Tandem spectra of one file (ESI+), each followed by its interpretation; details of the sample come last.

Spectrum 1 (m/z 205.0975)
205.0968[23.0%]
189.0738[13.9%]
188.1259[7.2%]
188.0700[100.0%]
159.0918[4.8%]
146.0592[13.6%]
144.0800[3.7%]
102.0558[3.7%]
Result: Ion formula C11H13N2O2+; adduct and structure open. Class: Indoles and derivatives. Elutes at 83 s.
Peak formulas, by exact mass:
  146.0592: C9H8NO+ (loss of C2H5NO)
  159.0918: C10H11N2+ (loss of CH2O2)
  188.0700: C11H10NO2+ (loss of NH3)
  205.0968: precursor

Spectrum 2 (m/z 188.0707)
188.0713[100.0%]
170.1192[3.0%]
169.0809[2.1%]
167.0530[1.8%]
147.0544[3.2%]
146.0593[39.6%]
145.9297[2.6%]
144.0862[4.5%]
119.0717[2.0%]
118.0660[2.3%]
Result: Ion formula C11H10NO2+; adduct and structure open. Elutes at 83 s.
Peak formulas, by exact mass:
  118.0660: C8H8N+ (loss of C3H2O2)
  146.0593: C9H8NO+ (loss of C2H2O)
  188.0713: precursor

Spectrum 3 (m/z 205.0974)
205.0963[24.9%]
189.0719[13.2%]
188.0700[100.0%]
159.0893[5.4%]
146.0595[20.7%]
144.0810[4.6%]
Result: Ion formula C11H13N2O2+; adduct and structure open. Class: Indoles and derivatives. Elutes at 86 s.
Peak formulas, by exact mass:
  144.0810: C10H10N+ (loss of CH3NO2)
  146.0595: C9H8NO+ (loss of C2H5NO)
  188.0700: C11H10NO2+ (loss of NH3)
  205.0963: precursor

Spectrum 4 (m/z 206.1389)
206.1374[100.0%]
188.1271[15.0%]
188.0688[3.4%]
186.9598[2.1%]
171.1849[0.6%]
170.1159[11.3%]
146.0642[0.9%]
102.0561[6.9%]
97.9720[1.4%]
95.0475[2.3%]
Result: Ion formula C9H20NO4+; adduct and structure open. Elutes at 95 s.
Peak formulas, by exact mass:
  95.0475: C6H7O+
  102.0561: C4H8NO2+
  170.1159: C9H16NO2+ (loss of 2 H2O)
  188.1271: C9H18NO3+ (loss of H2O)
  206.1374: precursor

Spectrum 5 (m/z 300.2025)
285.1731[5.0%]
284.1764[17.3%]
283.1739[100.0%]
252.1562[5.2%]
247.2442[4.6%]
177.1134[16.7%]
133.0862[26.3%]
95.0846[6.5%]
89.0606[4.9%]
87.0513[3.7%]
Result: Hexaethylene glycol, OCCOCCOCCOCCOCCOCCO; C12H26O7, [M+NH4]+. No standard was run. Class: Organooxygen compounds. Elutes at 116 s.
Peak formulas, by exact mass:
  89.0606: C4H9O2+ from *CCOCCO
  95.0846: C7H11+
  133.0862: C6H13O3+ from *CCOCCOCCO
  283.1739: C12H27O7+ (loss of NH3)
Structure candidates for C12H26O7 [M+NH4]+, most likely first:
  Hexaethylene glycol, OCCOCCOCCOCCOCCOCCO: 93%
  something else: 7%

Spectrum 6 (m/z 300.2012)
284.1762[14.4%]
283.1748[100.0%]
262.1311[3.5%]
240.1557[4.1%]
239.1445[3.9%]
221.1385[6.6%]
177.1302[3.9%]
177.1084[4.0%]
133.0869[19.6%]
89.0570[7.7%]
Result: Ion formula C12H30NO7+; adduct and structure open. This ion alone may not settle the call. Elutes at 118 s.
Peak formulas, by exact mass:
  133.0869: C6H13O3+
  221.1385: C10H21O5+ (loss of C2H9NO2)
  283.1748: C12H27O7+ (loss of NH3)

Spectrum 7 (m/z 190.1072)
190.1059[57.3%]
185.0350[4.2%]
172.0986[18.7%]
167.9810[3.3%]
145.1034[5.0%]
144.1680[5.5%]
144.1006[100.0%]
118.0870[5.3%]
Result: Ion formula C8H16NO4+; adduct and structure open. Class: Carboxylic acids and derivatives. Elutes at 126 s.
Peak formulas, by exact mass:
  118.0870: C5H12NO2+ (loss of C3H4O2)
  144.1006: C7H14NO2+ (loss of CH2O2)
  172.0986: C8H14NO3+ (loss of H2O)
  190.1059: precursor

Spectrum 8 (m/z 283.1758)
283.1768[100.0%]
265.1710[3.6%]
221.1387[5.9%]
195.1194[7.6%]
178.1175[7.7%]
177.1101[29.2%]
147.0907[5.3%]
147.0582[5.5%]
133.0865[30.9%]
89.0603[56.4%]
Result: Hexaethylene glycol, OCCOCCOCCOCCOCCOCCO; C12H26O7, [M+H]+. No standard was run. Class: Organooxygen compounds. Elutes at 129 s.
Peak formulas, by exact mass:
  89.0603: C4H9O2+ from *CCOCCO
  133.0865: C6H13O3+ from *CCOCCOCCO
  177.1101: C8H17O4+ from *CCOCCOCCOCCO
  221.1387: C10H21O5+ from *CCOCCOCCOCCOCCO
  283.1768: precursor
Structure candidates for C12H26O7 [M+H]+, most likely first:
  Hexaethylene glycol, OCCOCCOCCOCCOCCOCCO: 93%
  something else: 7%

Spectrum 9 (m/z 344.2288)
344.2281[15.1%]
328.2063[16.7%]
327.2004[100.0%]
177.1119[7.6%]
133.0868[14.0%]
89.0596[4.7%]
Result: heptaethylene glycol, OCCOCCOCCOCCOCCOCCOCCO; C14H30O8, [M+NH4]+. No standard was run. Class: Organooxygen compounds. Elutes at 134 s.
Peak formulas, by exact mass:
  89.0596: C4H9O2+ from *CCOCCO
  133.0868: C6H13O3+ from *CCOCCOCCO
  177.1119: C8H17O4+ from *CCOCCOCCOCCO
  327.2004: C14H31O8+ (loss of NH3)
  344.2281: precursor
Structure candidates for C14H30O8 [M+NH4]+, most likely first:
  heptaethylene glycol, OCCOCCOCCOCCOCCOCCOCCO: 97%
  something else: 3%

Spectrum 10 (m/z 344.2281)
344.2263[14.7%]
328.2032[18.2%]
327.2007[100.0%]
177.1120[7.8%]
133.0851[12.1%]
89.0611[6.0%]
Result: heptaethylene glycol, OCCOCCOCCOCCOCCOCCOCCO; C14H30O8, [M+NH4]+. No standard was run. Class: Organooxygen compounds. Elutes at 138 s.
Peak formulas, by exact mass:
  89.0611: C4H9O2+ from *CCOCCO
  133.0851: C6H13O3+ from *CCOCCOCCO
  177.1120: C8H17O4+ from *CCOCCOCCOCCO
  327.2007: C14H31O8+ (loss of NH3)
  344.2263: precursor
Structure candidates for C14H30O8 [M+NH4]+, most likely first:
  heptaethylene glycol, OCCOCCOCCOCCOCCOCCOCCO: 97%
  something else: 3%

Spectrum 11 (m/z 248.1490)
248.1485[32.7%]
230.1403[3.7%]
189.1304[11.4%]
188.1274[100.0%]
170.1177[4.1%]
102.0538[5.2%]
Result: Best ion formula, uncertain: C11H22NO5+. Elutes at 143 s.
Peak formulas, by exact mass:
  102.0538: C4H8NO2+
  170.1177: C9H16NO2+ (loss of C2H6O3)
  188.1274: C9H18NO3+ (loss of C2H4O2)
  248.1485: precursor

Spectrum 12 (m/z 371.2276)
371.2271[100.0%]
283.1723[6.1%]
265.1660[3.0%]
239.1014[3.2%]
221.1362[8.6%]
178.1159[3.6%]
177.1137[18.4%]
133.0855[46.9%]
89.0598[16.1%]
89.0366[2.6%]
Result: Ion formula C16H35O9+; adduct and structure open. Class: Organooxygen compounds. Elutes at 149 s.
Peak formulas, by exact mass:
  89.0366: C7H5+
  89.0598: C4H9O2+
  133.0855: C6H13O3+
  177.1137: C8H17O4+
  221.1362: C10H21O5+
  265.1660: C12H25O6+
  283.1723: C12H27O7+ (loss of C4H8O2)
  371.2271: precursor

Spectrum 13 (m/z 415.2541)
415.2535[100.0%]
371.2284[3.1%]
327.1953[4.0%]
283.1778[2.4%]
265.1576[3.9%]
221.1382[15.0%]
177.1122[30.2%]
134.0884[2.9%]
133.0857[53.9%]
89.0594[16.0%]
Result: Putatively Nonaethylene glycol (C18H38O10, [M+H]+): C(COCCOCCOCCOCCOCCO)OCCOCCOCCO. Compound class: Organic oxygen compounds > Organooxygen compounds. Elutes at 156 s.
Peak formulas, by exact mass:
  89.0594: C4H9O2+ from *CCOCCO
  133.0857: C6H13O3+ from *CCOCCOCCO
  177.1122: C8H17O4+ from *CCOCCOCCOCCO
  221.1382: C10H21O5+ from *CCOCCOCCOCCOCCO
  283.1778: C12H27O7+ from *OCCOCCOCCOCCOCCOCCO
  371.2284: C16H35O9+ (loss of C2H4O)
  415.2535: precursor

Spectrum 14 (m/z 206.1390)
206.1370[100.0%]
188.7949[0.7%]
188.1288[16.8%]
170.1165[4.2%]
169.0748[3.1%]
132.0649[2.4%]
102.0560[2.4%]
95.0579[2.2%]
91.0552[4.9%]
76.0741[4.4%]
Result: Ion formula C9H20NO4+; adduct and structure open. Class: Fatty Acyls. Elutes at 169 s.
Peak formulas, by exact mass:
  76.0741: C3H10NO+
  91.0552: C7H7+
  102.0560: C4H8NO2+
  132.0649: C5H10NO3+ (loss of C4H10O)
  170.1165: C9H16NO2+ (loss of 2 H2O)
  188.1288: C9H18NO3+ (loss of H2O)
  206.1370: precursor

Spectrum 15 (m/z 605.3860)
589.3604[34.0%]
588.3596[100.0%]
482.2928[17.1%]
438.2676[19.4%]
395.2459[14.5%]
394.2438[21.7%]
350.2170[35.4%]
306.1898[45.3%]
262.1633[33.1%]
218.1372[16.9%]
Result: Ion formula C26H57N2O13+; adduct and structure open. This ion alone may not settle the call. Elutes at 171 s.
Peak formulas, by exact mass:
  218.1372: C10H20NO4+
  262.1633: C12H24NO5+
  306.1898: C14H28NO6+
  588.3596: C26H54NO13+ (loss of NH3)

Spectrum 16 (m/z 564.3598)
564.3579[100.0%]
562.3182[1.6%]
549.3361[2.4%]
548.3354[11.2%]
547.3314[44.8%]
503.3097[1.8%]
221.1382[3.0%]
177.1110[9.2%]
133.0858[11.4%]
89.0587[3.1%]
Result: dodecaethylene glycol, OCCOCCOCCOCCOCCOCCOCCOCCOCCOCCOCCOCCO; C24H50O13, [M+NH4]+. No standard was run. Class: Organooxygen compounds. Elutes at 174 s.
Peak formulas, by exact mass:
  89.0587: C4H9O2+ from *CCOCCO
  133.0858: C6H13O3+ from *CCOCCOCCO
  177.1110: C8H17O4+ from *CCOCCOCCOCCO
  221.1382: C10H21O5+ from *CCOCCOCCOCCOCCO
  547.3314: C24H51O13+ (loss of NH3)
  564.3579: precursor
Structure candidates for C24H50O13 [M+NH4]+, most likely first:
  dodecaethylene glycol, OCCOCCOCCOCCOCCOCCOCCOCCOCCOCCOCCOCCO: 93%
  something else: 7%

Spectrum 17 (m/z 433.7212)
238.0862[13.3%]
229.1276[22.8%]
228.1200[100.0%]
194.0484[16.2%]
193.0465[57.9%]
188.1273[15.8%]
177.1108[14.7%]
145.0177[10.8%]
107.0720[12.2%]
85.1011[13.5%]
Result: No annotation. Elutes at 229 s.

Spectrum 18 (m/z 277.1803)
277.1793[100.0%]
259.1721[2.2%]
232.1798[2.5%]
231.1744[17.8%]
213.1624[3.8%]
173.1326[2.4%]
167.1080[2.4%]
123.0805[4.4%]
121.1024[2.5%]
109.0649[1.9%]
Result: Ion formula C17H25O3+; adduct and structure open. Elutes at 258 s.
Peak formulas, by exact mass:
  109.0649: C7H9O+
  121.1024: C9H13+
  123.0805: C8H11O+
  167.1080: C10H15O2+
  173.1326: C13H17+
  213.1624: C16H21+ (loss of CH2O2 + H2O)
  231.1744: C16H23O+ (loss of CH2O2)
  277.1793: precursor

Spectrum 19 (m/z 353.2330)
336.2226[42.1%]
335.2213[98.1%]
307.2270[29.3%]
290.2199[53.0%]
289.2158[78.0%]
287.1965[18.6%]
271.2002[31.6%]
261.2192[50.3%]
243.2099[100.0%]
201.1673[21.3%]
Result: C20H33O5+; most likely C20H32O5 as [M+H]+. No structure assigned. Elutes at 272 s.
Peak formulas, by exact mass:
  243.2099: C18H27+
  261.2192: C18H29O+ (loss of C2H4O4)
  289.2158: C19H29O2+ (loss of CH2O2 + H2O)
  307.2270: C19H31O3+ (loss of CH2O2)
  335.2213: C20H31O4+ (loss of H2O)

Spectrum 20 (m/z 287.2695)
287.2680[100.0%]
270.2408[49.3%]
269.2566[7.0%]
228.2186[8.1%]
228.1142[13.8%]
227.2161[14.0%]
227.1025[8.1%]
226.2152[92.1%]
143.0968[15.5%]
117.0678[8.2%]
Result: C16H35N2O2+; most likely C16H34N2O2 as [M+H]+. No structure assigned. Elutes at 275 s.
Peak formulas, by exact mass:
  226.2152: C14H28NO+ (loss of C2H7NO)
  269.2566: C16H33N2O+ (loss of H2O)
  270.2408: C16H32NO2+ (loss of NH3)
  287.2680: precursor
Structure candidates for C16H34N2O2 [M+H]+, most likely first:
  N-[2-(2-hydroxyethylamino)ethyl]dodecanamide, CCCCCCCCCCCC(=O)NCCNCCO: 47%
  N-(2-aminoethyl)-N-(2-hydroxyethyl)dodecanamide, CCCCCCCCCCCC(=O)N(CCN)CCO: 5%
  something else: 48%

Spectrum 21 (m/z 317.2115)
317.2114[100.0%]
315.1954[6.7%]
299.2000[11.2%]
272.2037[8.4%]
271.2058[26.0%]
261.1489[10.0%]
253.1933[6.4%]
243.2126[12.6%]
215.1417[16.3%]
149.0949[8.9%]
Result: Ion formula C20H29O3+; adduct and structure open. Class: Prenol lipids. Elutes at 276 s.
Peak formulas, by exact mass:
  149.0949: C10H13O+
  215.1417: C15H19O+
  243.2126: C18H27+ (loss of C2H2O3)
  253.1933: C19H25+ (loss of CH2O2 + H2O)
  261.1489: C16H21O3+ (loss of C4H8)
  271.2058: C19H27O+ (loss of CH2O2)
  299.2000: C20H27O2+ (loss of H2O)
  317.2114: precursor

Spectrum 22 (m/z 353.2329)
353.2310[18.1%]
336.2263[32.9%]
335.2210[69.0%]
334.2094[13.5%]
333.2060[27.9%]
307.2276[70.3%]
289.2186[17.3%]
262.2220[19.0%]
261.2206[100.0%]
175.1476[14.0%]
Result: Ion formula C20H33O5+; adduct and structure open. Elutes at 277 s.
Peak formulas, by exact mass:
  175.1476: C13H19+
  261.2206: C18H29O+ (loss of C2H4O4)
  289.2186: C19H29O2+ (loss of CH2O2 + H2O)
  307.2276: C19H31O3+ (loss of CH2O2)
  335.2210: C20H31O4+ (loss of H2O)
  353.2310: precursor

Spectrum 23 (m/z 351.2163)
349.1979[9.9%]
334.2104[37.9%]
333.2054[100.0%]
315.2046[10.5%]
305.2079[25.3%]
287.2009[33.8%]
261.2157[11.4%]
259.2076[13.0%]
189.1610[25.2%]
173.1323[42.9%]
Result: C20H31O5+; most likely C20H30O5 as [M+H]+. No structure assigned. Elutes at 279 s.
Peak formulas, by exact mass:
  173.1323: C13H17+
  259.2076: C18H27O+ (loss of C2H4O4)
  287.2009: C19H27O2+ (loss of CH2O2 + H2O)
  305.2079: C19H29O3+ (loss of CH2O2)
  333.2054: C20H29O4+ (loss of H2O)

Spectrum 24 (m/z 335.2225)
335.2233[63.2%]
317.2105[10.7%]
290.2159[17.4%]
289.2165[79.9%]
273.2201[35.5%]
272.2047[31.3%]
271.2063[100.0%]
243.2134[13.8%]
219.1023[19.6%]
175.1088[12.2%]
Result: Ion formula C20H31O4+; adduct and structure open. Elutes at 282 s.
Peak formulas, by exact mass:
  219.1023: C13H15O3+
  271.2063: C19H27O+ (loss of CH2O2 + H2O)
  273.2201: C19H29O+ (loss of CH2O3)
  289.2165: C19H29O2+ (loss of CH2O2)
  317.2105: C20H29O3+ (loss of H2O)
  335.2233: precursor

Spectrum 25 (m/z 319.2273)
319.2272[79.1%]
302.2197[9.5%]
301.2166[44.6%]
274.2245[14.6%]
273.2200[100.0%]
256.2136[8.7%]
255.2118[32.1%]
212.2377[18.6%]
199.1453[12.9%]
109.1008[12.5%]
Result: Best ion formula, uncertain: C20H31O3+. Elutes at 289 s.
Peak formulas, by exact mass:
  109.1008: C8H13+
  255.2118: C19H27+ (loss of CH2O2 + H2O)
  273.2200: C19H29O+ (loss of CH2O2)
  301.2166: C20H29O2+ (loss of H2O)
  319.2272: precursor

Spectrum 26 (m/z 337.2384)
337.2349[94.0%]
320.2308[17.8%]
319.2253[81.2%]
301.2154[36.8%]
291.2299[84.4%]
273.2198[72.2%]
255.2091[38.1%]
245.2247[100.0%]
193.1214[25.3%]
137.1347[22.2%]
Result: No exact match. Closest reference: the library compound, C=CC1(C)CC(O)C2(CCC3C(C)(C(=O)O)CCCC3(C)C2=O)C1 ([M+H]+ 335.2217), shifted by +2.0157 (+H2). 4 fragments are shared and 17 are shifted. That gives C20H32O4 ([M+H]+). Treat the relationship as a lead only. Elutes at 289 s.
Peak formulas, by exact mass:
  193.1214: C12H17O2+
  245.2247: C18H29+ (loss of C2H4O4)
  255.2091: C19H27+ (loss of CH6O4)
  273.2198: C19H29O+ (loss of CH2O2 + H2O)
  291.2299: C19H31O2+ (loss of CH2O2)
  301.2154: C20H29O2+ (loss of 2 H2O)
  319.2253: C20H31O3+ (loss of H2O)
  337.2349: precursor

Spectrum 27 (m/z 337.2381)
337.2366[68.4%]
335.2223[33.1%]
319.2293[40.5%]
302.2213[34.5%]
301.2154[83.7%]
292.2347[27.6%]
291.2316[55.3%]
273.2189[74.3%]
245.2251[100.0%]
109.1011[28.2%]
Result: Ion formula C20H33O4+; adduct and structure open. Elutes at 290 s.
Peak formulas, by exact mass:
  109.1011: C8H13+
  245.2251: C18H29+ (loss of C2H4O4)
  273.2189: C19H29O+ (loss of CH2O2 + H2O)
  291.2316: C19H31O2+ (loss of CH2O2)
  301.2154: C20H29O2+ (loss of 2 H2O)
  319.2293: C20H31O3+ (loss of H2O)
  337.2366: precursor

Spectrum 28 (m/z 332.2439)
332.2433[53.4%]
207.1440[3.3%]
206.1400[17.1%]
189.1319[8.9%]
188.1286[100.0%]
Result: C17H34NO5+; most likely C17H33NO5 as [M+H]+. No structure assigned. Class: Fatty Acyls. Elutes at 296 s.
Peak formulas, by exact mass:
  188.1286: C9H18NO3+
  206.1400: C9H20NO4+
  332.2433: precursor
Structure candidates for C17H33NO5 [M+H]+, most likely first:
  CCCCCCCC(=O)OCCCNC(=O)C(O)C(C)(C)CO (in silico): 18%
  something else: 82%

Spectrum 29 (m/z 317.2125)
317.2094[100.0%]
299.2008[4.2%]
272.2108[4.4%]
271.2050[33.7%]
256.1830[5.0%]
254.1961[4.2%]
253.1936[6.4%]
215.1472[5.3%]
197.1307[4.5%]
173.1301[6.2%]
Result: Ion formula C20H29O3+; adduct and structure open. Elutes at 302 s.
Peak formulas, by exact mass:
  197.1307: C15H17+
  253.1936: C19H25+ (loss of CH2O2 + H2O)
  271.2050: C19H27O+ (loss of CH2O2)
  299.2008: C20H27O2+ (loss of H2O)
  317.2094: precursor

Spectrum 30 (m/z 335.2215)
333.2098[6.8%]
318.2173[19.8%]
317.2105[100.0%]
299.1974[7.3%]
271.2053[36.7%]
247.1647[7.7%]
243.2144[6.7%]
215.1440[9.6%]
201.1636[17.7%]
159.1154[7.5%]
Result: C20H31O4+; most likely C20H30O4 as [M+H]+. No structure assigned. Elutes at 303 s.
Peak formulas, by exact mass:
  159.1154: C12H15+
  201.1636: C15H21+
  215.1440: C15H19O+
  271.2053: C19H27O+ (loss of CH2O2 + H2O)
  299.1974: C20H27O2+ (loss of 2 H2O)
  317.2105: C20H29O3+ (loss of H2O)

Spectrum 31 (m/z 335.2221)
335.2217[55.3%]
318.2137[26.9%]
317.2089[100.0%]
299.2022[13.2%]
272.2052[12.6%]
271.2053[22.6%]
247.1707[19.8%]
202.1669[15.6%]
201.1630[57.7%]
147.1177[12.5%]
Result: Ion formula C20H31O4+; adduct and structure open. Elutes at 304 s.
Peak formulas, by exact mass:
  147.1177: C11H15+
  201.1630: C15H21+
  247.1707: C16H23O2+ (loss of C4H8O2)
  271.2053: C19H27O+ (loss of CH2O2 + H2O)
  299.2022: C20H27O2+ (loss of 2 H2O)
  317.2089: C20H29O3+ (loss of H2O)
  335.2217: precursor

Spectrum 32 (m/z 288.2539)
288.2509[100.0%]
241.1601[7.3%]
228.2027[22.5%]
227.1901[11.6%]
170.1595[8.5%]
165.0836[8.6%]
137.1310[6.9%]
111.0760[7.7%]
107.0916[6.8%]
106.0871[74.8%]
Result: C16H34NO3+; most likely C16H33NO3 as [M+H]+. No structure assigned. Elutes at 317 s.
Peak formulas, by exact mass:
  106.0871: C4H12NO2+
  137.1310: C10H17+
  288.2509: precursor
Structure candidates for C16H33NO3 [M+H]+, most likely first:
  Lauryl diethanolamide, CCCCCCCCCCCC(=O)N(CCO)CCO: 43%
  N-[2-(2-hydroxyethoxy)ethyl]dodecanamide, CCCCCCCCCCCC(=O)NCCOCCO: 10%
  something else: 47%

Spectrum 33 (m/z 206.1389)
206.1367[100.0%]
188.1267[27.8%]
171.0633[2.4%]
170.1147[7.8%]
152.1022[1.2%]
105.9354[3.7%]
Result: C9H20NO4+; most likely C9H19NO4 as [M+H]+. No structure assigned. Elutes at 337 s.
Peak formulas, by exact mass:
  188.1267: C9H18NO3+ (loss of H2O)
  206.1367: precursor
Structure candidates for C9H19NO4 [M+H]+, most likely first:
  6-(2,3-dihydroxypropylamino)hexanoic acid, O=C(O)CCCCCNCC(O)CO: 20%
  CC(NCCCCCC(=O)O)C(O)O: 7%
  Dexpanthenol, CC(C)(CO)C(O)C(=O)NCCCO: 3%
  something else: 70%

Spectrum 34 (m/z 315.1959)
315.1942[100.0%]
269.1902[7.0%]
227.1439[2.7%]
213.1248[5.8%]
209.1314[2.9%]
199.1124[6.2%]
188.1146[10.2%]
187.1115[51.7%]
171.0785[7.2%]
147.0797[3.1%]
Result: Formula C20H26O3, ion [M+H]+. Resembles 1,4a-dimethyl-9-oxo-7-propan-2-yl-3,4,10,10a-tetrahydro-2H-phenanthrene-1-carboxylic acid (CC(C)c1ccc2c(c1)C(=O)CC1C(C)(C(=O)O)CCCC21C) but not peak for peak; possibly an isomer. Compound class: Prenol lipids. Elutes at 341 s.
Peak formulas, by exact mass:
  147.0797: C10H11O+
  171.0785: C12H11O+
  187.1115: C13H15O+
  199.1124: C14H15O+
  209.1314: C16H17+
  213.1248: C15H17O+
  227.1439: C16H19O+ (loss of C4H8O2)
  269.1902: C19H25O+ (loss of CH2O2)
  315.1942: precursor

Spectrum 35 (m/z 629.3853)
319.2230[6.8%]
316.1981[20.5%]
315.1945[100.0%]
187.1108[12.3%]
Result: Ion formula C40H53O6+; adduct and structure open. Class: Prenol lipids. Elutes at 342 s.
Peak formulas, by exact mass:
  187.1108: C13H15O+
  315.1945: C20H27O3+
  319.2230: C20H31O3+

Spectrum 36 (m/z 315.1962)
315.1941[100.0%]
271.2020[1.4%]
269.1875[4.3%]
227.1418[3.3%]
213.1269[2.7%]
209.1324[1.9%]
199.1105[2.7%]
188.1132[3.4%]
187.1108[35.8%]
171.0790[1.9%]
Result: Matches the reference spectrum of 1,4a-dimethyl-9-oxo-7-propan-2-yl-3,4,10,10a-tetrahydro-2H-phenanthrene-1-carboxylic acid. Formula C20H26O3, ion [M+H]+, structure CC(C)c1ccc2c(c1)C(=O)CC1C(C)(C(=O)O)CCCC21C. No standard was run, so an isomer is possible. (Lipids and lipid-like molecules > Prenol lipids). Elutes at 343 s.
Peak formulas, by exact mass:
  171.0790: C12H11O+
  187.1108: C13H15O+
  199.1105: C14H15O+
  209.1324: C16H17+
  213.1269: C15H17O+
  227.1418: C16H19O+ (loss of C4H8O2)
  269.1875: C19H25O+ (loss of CH2O2)
  315.1941: precursor

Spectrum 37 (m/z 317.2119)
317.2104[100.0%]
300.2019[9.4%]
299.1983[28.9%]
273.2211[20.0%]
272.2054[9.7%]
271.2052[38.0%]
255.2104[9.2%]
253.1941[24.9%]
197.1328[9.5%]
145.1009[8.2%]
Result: Ion formula C20H29O3+; adduct and structure open. Elutes at 348 s.
Peak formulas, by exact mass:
  145.1009: C11H13+
  197.1328: C15H17+
  253.1941: C19H25+ (loss of CH2O2 + H2O)
  255.2104: C19H27+ (loss of CH2O3)
  271.2052: C19H27O+ (loss of CH2O2)
  273.2211: C19H29O+ (loss of CO2)
  299.1983: C20H27O2+ (loss of H2O)
  317.2104: precursor

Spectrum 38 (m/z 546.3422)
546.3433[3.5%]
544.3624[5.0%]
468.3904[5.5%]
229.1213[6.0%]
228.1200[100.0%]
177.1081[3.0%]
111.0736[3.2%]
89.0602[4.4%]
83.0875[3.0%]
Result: Unassigned. Elutes at 351 s.

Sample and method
Organism or sample type: Homo sapiens
Instrument: maXis
Study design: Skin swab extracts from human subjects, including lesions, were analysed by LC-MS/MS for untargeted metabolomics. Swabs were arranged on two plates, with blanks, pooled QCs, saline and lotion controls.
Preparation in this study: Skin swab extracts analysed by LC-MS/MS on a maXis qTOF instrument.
Sample metadata: material: skin swab extract
Dataset: skin swabs
Accession: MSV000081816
